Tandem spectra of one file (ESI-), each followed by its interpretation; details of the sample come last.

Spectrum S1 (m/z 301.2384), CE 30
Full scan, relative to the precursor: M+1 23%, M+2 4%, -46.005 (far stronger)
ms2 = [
    (255.233,100,"C16H31O2-")
]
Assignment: Composition C17H33O4-; not identified further. Likely class: Fatty Acyls. Observed at 2.2 min.

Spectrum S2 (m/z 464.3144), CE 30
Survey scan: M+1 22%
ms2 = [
    (78.958,30),
    (140.011,22),
    (152.995,2,"C3H6O5P-"),
    (196.016,1),
    (196.037,38,"C5H11NO5P-"),
    (267.270,24,"C18H35O-"),
    (403.261,3,"C21H40O5P-"),
    (464.315,100,"C23H47NO6P- precursor")
]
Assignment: Composition C23H47NO6P-; not identified further. Likely class: Glycerophospholipids. Observed at 2.4 min.

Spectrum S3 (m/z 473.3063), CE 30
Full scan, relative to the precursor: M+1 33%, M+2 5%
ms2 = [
    (149.096,15),
    (311.202,19,"C21H27O2-"),
    (311.242,1),
    (323.201,12,"C22H27O2-"),
    (473.306,100,"C32H41O3- precursor")
]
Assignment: Composition C32H41O3-; not identified further. Likely class: Benzene and substituted derivatives. Observed at 2.9 min.

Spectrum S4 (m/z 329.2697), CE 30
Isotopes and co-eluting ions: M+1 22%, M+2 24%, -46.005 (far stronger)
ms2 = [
    (141.016,4),
    (246.981,4),
    (283.264,100,"C18H35O2-")
]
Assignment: Composition C19H37O4-; not identified further. Likely class: Fatty Acyls. Observed at 3.1 min.

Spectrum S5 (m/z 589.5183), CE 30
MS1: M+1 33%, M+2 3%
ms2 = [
    (283.264,100,"C18H35O2-"),
    (589.518,41,"C36H70NaO4- precursor")
]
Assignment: Composition C36H70NaO4-; not identified further. Another ion of the same compound would help confirm this. Observed at 3.1 min.

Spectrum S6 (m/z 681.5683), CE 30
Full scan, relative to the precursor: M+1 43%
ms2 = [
    (283.264,100,"C18H35O2-")
]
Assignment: Tentative composition C41H77O7-. Likely class: Fatty Acyls. Observed at 3.1 min.

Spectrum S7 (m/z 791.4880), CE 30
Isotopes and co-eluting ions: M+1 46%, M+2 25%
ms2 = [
    (257.227,8,"C19H29-"),
    (277.216,3),
    (279.233,100,"C18H31O2-"),
    (301.218,52,"C20H29O2-"),
    (791.488,33,"C44H72O10P- precursor")
]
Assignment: Lipid: PG 18:2_20:5 (C44H73O10P, [M-H]-). Observed at 3.4 min.

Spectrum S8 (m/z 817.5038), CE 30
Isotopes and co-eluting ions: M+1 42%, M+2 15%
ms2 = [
    (152.994,5),
    (279.233,100,"C18H31O2-"),
    (283.243,13,"C21H31-"),
    (303.233,3),
    (305.248,6,"C20H33O2-"),
    (327.233,40,"C22H31O2-"),
    (817.504,35,"C46H74O10P- precursor")
]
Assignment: Level 3: PG 18:2_22:6 | C46H75O10P | [M-H]-. Chain lengths come from the fragments; sn-positions and double-bond positions are open. Observed at 3.5 min.

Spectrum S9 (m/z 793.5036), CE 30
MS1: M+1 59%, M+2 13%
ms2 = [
    (152.995,6,"C3H6O5P-"),
    (257.228,8),
    (279.233,33,"C18H31O2-"),
    (281.249,100,"C18H33O2-"),
    (301.217,44,"C20H29O2-"),
    (303.233,19,"C20H31O2-"),
    (793.504,39,"C44H74O10P- precursor")
]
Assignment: PG 38:6, C44H75O10P, [M-H]-; phosphatidylglycerol (or its isomer BMP) by its class-specific fragments. Observed at 3.6 min.

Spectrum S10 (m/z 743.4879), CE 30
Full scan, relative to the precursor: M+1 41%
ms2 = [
    (152.995,4),
    (251.202,100,"C16H27O2-"),
    (281.249,96,"C18H33O2-"),
    (743.487,38,"C40H72O10P- precursor")
]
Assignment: [M-H]- of PG 16:2_18:1, C40H73O10P (rule-based lipid annotation). Observed at 3.7 min.

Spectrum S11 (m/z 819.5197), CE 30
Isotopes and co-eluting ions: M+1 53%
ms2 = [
    (152.995,5),
    (279.233,4),
    (281.249,100,"C18H33O2-"),
    (283.243,12,"C21H31-"),
    (303.233,3),
    (305.249,5,"C20H33O2-"),
    (327.233,33,"C22H31O2-"),
    (819.519,27,"C46H76O10P- precursor")
]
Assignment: Level 3: PG 18:1_22:6 | C46H77O10P | [M-H]-. Observed at 3.8 min.

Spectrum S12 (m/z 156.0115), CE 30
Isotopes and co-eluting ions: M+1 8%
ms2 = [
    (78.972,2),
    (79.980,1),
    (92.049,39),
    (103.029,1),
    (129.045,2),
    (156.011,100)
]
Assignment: No confident match or formula. Observed at 3.9 min.

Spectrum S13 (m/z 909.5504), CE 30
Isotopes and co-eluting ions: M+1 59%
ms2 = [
    (78.958,19),
    (96.968,5),
    (101.060,4,"C5H9O2-"),
    (152.995,18,"C3H6O5P-"),
    (223.002,10,"C6H8O7P-"),
    (241.012,39,"C6H10O8P-"),
    (259.024,4),
    (281.249,62,"C18H33O2-"),
    (285.261,2),
    (297.040,5,"C16H9O6-"),
    (329.249,31,"C22H33O2-"),
    (417.242,14,"C28H33O3-"),
    (579.295,8,"C27H48O11P-"),
    (909.552,100,"C49H82O13P- precursor")
]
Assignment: Level 3: PI 18:1_22:5 | C49H83O13P | [M-H]-. Observed at 4.1 min.

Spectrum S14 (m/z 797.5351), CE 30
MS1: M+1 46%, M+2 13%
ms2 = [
    (152.995,4),
    (281.249,100,"C18H33O2-"),
    (305.249,89,"C20H33O2-"),
    (797.535,35,"C44H78O10P- precursor")
]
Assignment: Likely formula C44H79O10P ([M-H]-, ion C44H78O10P-). Likely class: Glycerophospholipids. Observed at 4.2 min.

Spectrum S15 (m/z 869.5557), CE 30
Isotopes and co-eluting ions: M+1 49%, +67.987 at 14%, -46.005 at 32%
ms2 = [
    (78.958,17),
    (96.968,2),
    (163.015,1),
    (169.921,1),
    (223.001,2,"C6H8O7P-"),
    (241.012,25,"C6H10O8P-"),
    (259.243,2,"C19H31-"),
    (281.246,1),
    (303.234,25,"C20H31O2-"),
    (303.271,1),
    (329.249,11,"C22H33O2-"),
    (377.246,15,"C19H38O5P-"),
    (403.263,27,"C21H40O5P-"),
    (539.301,4),
    (565.316,4),
    (674.126,1),
    (869.556,100,"C47H82O12P- precursor")
]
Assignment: Composition C47H82O12P-; not identified further. Likely class: Glycerophospholipids. Observed at 4.2 min.

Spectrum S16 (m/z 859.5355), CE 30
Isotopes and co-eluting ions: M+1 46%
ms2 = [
    (78.958,21),
    (96.968,6),
    (152.995,18,"C3H6O5P-"),
    (223.001,11,"C6H8O7P-"),
    (241.012,46,"C6H10O8P-"),
    (255.233,60,"C16H31O2-"),
    (259.023,4,"C6H12O9P-"),
    (277.217,5,"C18H29O2-"),
    (283.264,7,"C18H35O2-"),
    (297.038,6,"C9H14O9P-"),
    (305.249,63,"C20H33O2-"),
    (315.049,3,"C9H16O10P-"),
    (391.225,13,"C19H36O6P-"),
    (553.279,12,"C25H46O11P-"),
    (571.289,4,"C25H48O12P-"),
    (859.535,100,"C45H80O13P- precursor")
]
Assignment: Level 3: PI 16:0_20:3 | C45H81O13P | [M-H]-. Observed at 4.3 min.

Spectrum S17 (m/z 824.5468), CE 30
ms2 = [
    (168.042,6,"C4H11NO4P-"),
    (224.068,5,"C7H15NO5P-"),
    (255.233,66,"C16H31O2-"),
    (257.227,19,"C19H29-"),
    (301.217,100,"C20H29O2-"),
    (480.310,10,"C23H47NO7P-"),
    (764.525,88,"C43H75NO8P-")
]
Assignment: phosphatidylcholine; PC 16:0_20:5; C44H78NO8P; [M+HCOO]-. Observed at 4.5 min.

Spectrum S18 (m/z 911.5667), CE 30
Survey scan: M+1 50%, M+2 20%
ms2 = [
    (78.958,18),
    (96.968,5),
    (152.995,15,"C3H6O5P-"),
    (223.001,9,"C6H8O7P-"),
    (241.012,38,"C6H10O8P-"),
    (259.023,4,"C6H12O9P-"),
    (283.264,43,"C18H35O2-"),
    (285.259,2,"C21H33-"),
    (297.038,4,"C9H14O9P-"),
    (303.233,8,"C20H31O2-"),
    (309.280,12,"C20H37O2-"),
    (315.049,2,"C9H16O10P-"),
    (329.249,21,"C22H33O2-"),
    (419.257,7,"C21H40O6P-"),
    (581.311,7),
    (607.326,2,"C29H52O11P-"),
    (911.567,100,"C49H84O13P- precursor")
]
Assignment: Fragments are those of a phosphatidylinositol. Mass fits PI 40:5, C49H85O13P, as [M-H]-. Observed at 4.5 min.

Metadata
Species: Homo sapiens
Instrument: Thermo Q Exactive HF hybrid Orbitrap
Preparation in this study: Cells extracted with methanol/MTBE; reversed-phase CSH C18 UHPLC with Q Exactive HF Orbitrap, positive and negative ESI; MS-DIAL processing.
Mass range: lowmz
Time: 6 days
Treatment: fatty acid supplementation
Method: reversed phase C18, negative mode
Material: iPSC-derived cardiomyocytes
Genotype: HADHA mutant
Data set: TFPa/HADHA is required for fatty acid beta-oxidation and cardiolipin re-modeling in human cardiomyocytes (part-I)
